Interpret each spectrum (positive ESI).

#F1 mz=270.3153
strong (>30%): 186.223 [C12H28N+ (loss of C6H12)] 270.316 [precursor]
medium (5-30%): 102.128 [C6H16N+ (loss of C12H24)] 136.932 187.228
weak (<5%): 114.130 [C7H16N+ (loss of C11H24)] 114.917 118.922 158.935 165.024
The ion is C18H40N+. Class: Organonitrogen compounds. Observed at 6.2 min.

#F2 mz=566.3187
strong (>30%): 104.108 [C5H14NO+] 184.074 507.248 [C25H41NaO7P+ (loss of C3H9N)]
medium (5-30%): 86.098 [C5H12N+] 146.983 [C2H5NaO4P+] 508.252 566.320 [precursor]
weak (<5%): 125.002 185.076 550.331
The ion is C28H50NNaO7P+. Class: Glycerophospholipids. Observed at 6.3 min.

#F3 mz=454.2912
strong (>30%): 313.276 [C19H37O3+ (loss of C2H8NO4P)]
medium (5-30%): 81.072 95.088 98.985 [H4O4P+] 124.018 282.282 [C18H36NO+ (loss of C3H9O6P)] 314.279
weak (<5%): 142.026 [C2H9NO4P+] 283.293 315.275
Lipid: LPE 16:0 (C21H44NO7P, [M+H]+). Branching and the place of the chain on the backbone are not determined. Observed at 6.4 min.

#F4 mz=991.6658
strong (>30%): 496.341 991.669 [precursor]
medium (5-30%): 104.108 [C5H14NO+] 497.344 498.343 518.317
The ion is C48H101N2O14P2+. Class: Glycerophospholipids. Observed at 6.5 min.

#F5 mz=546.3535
strong (>30%): 104.108 [C5H14NO+] 184.075
medium (5-30%): 86.098 [C5H12N+] 125.001 [C2H6O4P+] 185.078 546.355 [precursor]
weak (<5%): 528.347
[M+H]+ of LPC 20:3, C28H52NO7P (rule-based lipid annotation). Observed at 6.5 min.

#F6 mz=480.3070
strong (>30%): 104.108 [C5H14NO+] 339.292 [C21H39O3+ (loss of C2H8NO4P)] 340.295
medium (5-30%): 97.102 [C7H13+] 109.102 [C8H13+] 111.120 125.000 [C2H6O4P+] 184.072 308.297 [C20H38NO+ (loss of C3H9O6P)] 341.302
The ion is C23H47NO7P+. Class: Glycerophospholipids. Observed at 6.6 min.

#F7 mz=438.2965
strong (>30%): 266.288 [C18H36N+ (loss of C3H9O6P)]
medium (5-30%): 131.006 155.011 [C3H8O5P+] 205.060 267.287 284.297 [C18H38NO+ (loss of C3H7O5P)] 285.300
weak (<5%): 98.107 209.161 215.886
C21H45NO6P+; most likely C21H44NO6P as [M+H]+. No structure assigned. Class: Glycerophospholipids. Observed at 6.6 min.

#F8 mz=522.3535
strong (>30%): 104.109 [C5H14NO+] 184.075
medium (5-30%): 86.098 [C5H12N+] 125.002 [C2H6O4P+] 185.078 522.358 [precursor]
weak (<5%): 339.292 504.347
Lipid: LPC 18:1 (C26H52NO7P, [M+H]+). The chain is known only by its carbons and double bonds. Observed at 6.6 min.

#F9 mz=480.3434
strong (>30%): 86.098 [C5H12N+] 104.109 [C5H14NO+] 125.001 [C2H6O4P+] 184.075 480.347 [precursor]
medium (5-30%): 105.112 166.064 [C5H13NO3P+] 181.028 [C5H10O5P+] 240.101 [C8H19NO5P+] 339.292 [C21H39O3+ (loss of C3H12NO3P)]
C24H51NO6P+; most likely C24H50NO6P as [M+H]+. No structure assigned. Class: Glycerophospholipids. Observed at 6.6 min.

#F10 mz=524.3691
strong (>30%): 104.108 [C5H14NO+] 184.075
medium (5-30%): 86.098 [C5H12N+] 125.001 [C2H6O4P+] 185.077 524.371 [precursor]
weak (<5%): 341.307 [C21H41O3+ (loss of C5H14NO4P)] 506.361 [C26H53NO6P+ (loss of H2O)]
Lipid: LPC 18:0 (C26H54NO7P, [M+H]+). Observed at 7.1 min.

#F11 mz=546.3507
strong (>30%): 104.108 [C5H14NO+] 487.280 [C23H45NaO7P+ (loss of C3H9N)]
medium (5-30%): 86.098 [C5H12N+] 146.983 [C2H5NaO4P+] 341.306 [C21H41O3+] 488.283 489.285 546.353 [precursor]
weak (<5%): 342.310 443.256
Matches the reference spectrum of LPC 18:0: C26H54NO7P, ion [M+Na]+. Belongs to lysophosphatidylcholine. Observed at 7.1 min.

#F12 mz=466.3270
strong (>30%): 294.318 [C20H40N+ (loss of C3H9O6P)]
medium (5-30%): 84.083 [C5H10N+] 155.013 295.319 312.326 [C20H42NO+ (loss of C3H7O5P)]
weak (<5%): 98.984 [H4O4P+] 121.105 184.077 313.336 387.165
C23H49NO6P+; most likely C23H48NO6P as [M+H]+. No structure assigned. Class: Glycerophospholipids. Observed at 7.2 min.
Ranked candidates for C23H48NO6P [M+H]+: CCCCCCCCC=CCCCCCCCCNCCOP(=O)(O)OCC(O)CO (in silico), p=0.09 | other, p=0.91

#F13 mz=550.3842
strong (>30%): 104.109 [C5H14NO+] 184.075
medium (5-30%): 86.097 [C5H12N+] 109.106 367.326 [C23H43O3+ (loss of C5H14NO4P)] 532.371 550.386 [precursor]
weak (<5%): 199.038 [C5H12O6P+] 245.135 [C19H17+] 478.332 [C24H49NO6P+ (loss of C4H8O)]
Lipid: LPC 20:1 (C28H56NO7P, [M+H]+). Observed at 7.2 min.

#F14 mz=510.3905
strong (>30%): 104.108 [C5H14NO+] 184.074
medium (5-30%): 86.098 [C5H12N+] 89.059 105.112 125.000 [C2H6O4P+] 166.064 [C5H13NO3P+] 181.027 508.374 510.392 [precursor]
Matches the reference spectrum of LPC O-18:0: C26H56NO6P, ion [M+H]+. Compound class: ether lysophosphatidylcholine. Observed at 7.3 min.

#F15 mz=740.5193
strong (>30%): 599.505 600.508
medium (5-30%): 121.102 [C9H13+] 123.117 [C9H15+] 184.073 203.181 [C15H23+] 262.921 313.279 601.513 603.539 [C39H71O4+ (loss of C2H4NO4P)]
The ion is C41H75NO8P+. Class: Glycerophospholipids. Observed at 7.4 min.

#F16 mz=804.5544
strong (>30%): 184.073
medium (5-30%): 86.098 [C5H12N+] 146.986 [C4H4O4P+] 177.113 185.076 621.492
weak (<5%): 274.276 [C16H36NO2+] 748.561 780.533 804.564 [precursor]
Lipid PC 38:7 (C46H78NO8P, [M+H]+); chains and positions are not fixed. Observed at 7.4 min.

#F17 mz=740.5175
strong (>30%): 313.275 [C19H37O3+] 599.503 600.506 [C38H66NO4+ (loss of C3H9O4P)] 603.534
medium (5-30%): 184.074 239.233 314.280 601.503 [C35H70O5P+ (loss of C6H5NO3)] 604.541 738.008
The ion is C41H75NO8P+. Class: Glycerophospholipids. Observed at 7.9 min.

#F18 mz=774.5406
strong (>30%): 184.073
medium (5-30%): 86.098 [C5H12N+] 146.984 385.272 575.498 597.485 721.482 774.536
weak (<5%): 185.075 731.504 [C43H72O7P+ (loss of C2H5N)]
The ion is C45H77NO7P+. Class: Glycerophospholipids. Observed at 8.1 min.

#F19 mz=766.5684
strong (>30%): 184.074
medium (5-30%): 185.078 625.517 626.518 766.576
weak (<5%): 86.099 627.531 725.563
[M+H]+ of PC O-36:5, C44H80NO7P (rule-based lipid annotation). Observed at 8.1 min.

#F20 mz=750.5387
strong (>30%): 361.274 [C23H37O3+] 385.275 392.291 611.543
medium (5-30%): 184.074 362.276 364.263 [C18H39NO4P+] 386.280 607.509 725.556
C43H77NO7P+; most likely C43H76NO7P as [M+H]+. No structure assigned. Class: Glycerophospholipids. Observed at 8.2 min.

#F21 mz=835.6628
strong (>30%): 184.075 780.551 835.664 [precursor]
medium (5-30%): 146.982 575.502 652.600 721.475 774.569 776.594 [C44H84NNaO6P+ (loss of C3H9N)] 831.570
The ion is C47H93N2NaO6P+. Class: Sphingolipids. Observed at 8.3 min.

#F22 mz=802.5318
strong (>30%): 184.074
medium (5-30%): 146.982 [C2H5NaO4P+] 185.078 619.465 743.462 802.531
weak (<5%): 620.473 623.500 744.459
The ion is C44H78NNaO8P+. Class: Glycerophospholipids. Observed at 8.5 min.

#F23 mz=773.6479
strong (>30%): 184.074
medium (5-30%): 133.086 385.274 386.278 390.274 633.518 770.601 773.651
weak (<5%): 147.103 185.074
Lipid: SM 39:1;O2 (C44H89N2O6P, [M+H]+). Only the total of carbons and double bonds is known. Observed at 8.5 min.

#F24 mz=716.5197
strong (>30%): 575.502 576.506
medium (5-30%): 184.074 306.276 577.507
weak (<5%): 133.087 239.241 [C16H31O+]
The ion is C39H75NO8P+. Class: Glycerophospholipids. Observed at 8.7 min.

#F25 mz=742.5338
strong (>30%): 184.075 601.519 602.522 603.532
medium (5-30%): 133.086 177.113 576.507 [C36H66NO4+ (loss of C5H11O4P)] 599.497 604.534 703.460
The ion is C41H77NO8P+. Class: Glycerophospholipids. Observed at 8.7 min.

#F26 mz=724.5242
strong (>30%): 184.074 361.274 [C23H37O3+]
medium (5-30%): 203.180 [C15H23+] 362.276 364.261 365.264 542.490 583.510 [C39H67O3+ (loss of C2H8NO4P)] 666.480 667.482
The ion is C41H75NO7P+. Class: Glycerophospholipids. Observed at 8.8 min.

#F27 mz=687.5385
strong (>30%): 184.074
medium (5-30%): 89.063 101.059 [C5H9O2+] 103.077 [C5H11O2+] 129.095 133.086 177.114 185.073 685.352 685.430
[M+H]+ of SM 33:2;O2, C38H75N2O6P (rule-based lipid annotation). Sum composition; the individual chains are not resolved. Observed at 8.9 min.

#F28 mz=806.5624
strong (>30%): 184.074 806.564
medium (5-30%): 146.983 621.483 623.499 624.502 745.475 747.492 748.495 [C42H71NO8P+ (loss of C4H10)] 804.547
C46H81NO8P+; most likely C46H80NO8P as [M+H]+. No structure assigned. Class: Glycerophospholipids. Observed at 9.0 min.

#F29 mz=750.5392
strong (>30%): 184.074 361.274 [C23H37O3+] 387.290 [C25H39O3+]
medium (5-30%): 95.086 [C7H11+] 203.182 [C15H23+] 269.227 [C20H29+] 362.274 [C22H36NO3+] 388.297 390.276 609.524
The ion is C43H77NO7P+. Class: Glycerophospholipids. Observed at 9.1 min.

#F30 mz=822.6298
strong (>30%): 184.074 818.593
medium (5-30%): 86.097 [C5H12N+] 133.086 185.077 769.474 819.608 820.554 820.606 822.631
[M+H]+ of PC O-40:5, C48H88NO7P (rule-based lipid annotation). Only the total of carbons and double bonds is known. Observed at 9.2 min.

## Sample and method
Organism: Homo sapiens
Acquired on: maXis
Material: blood serum
Clinical group: inflammatory bowel disease
Title: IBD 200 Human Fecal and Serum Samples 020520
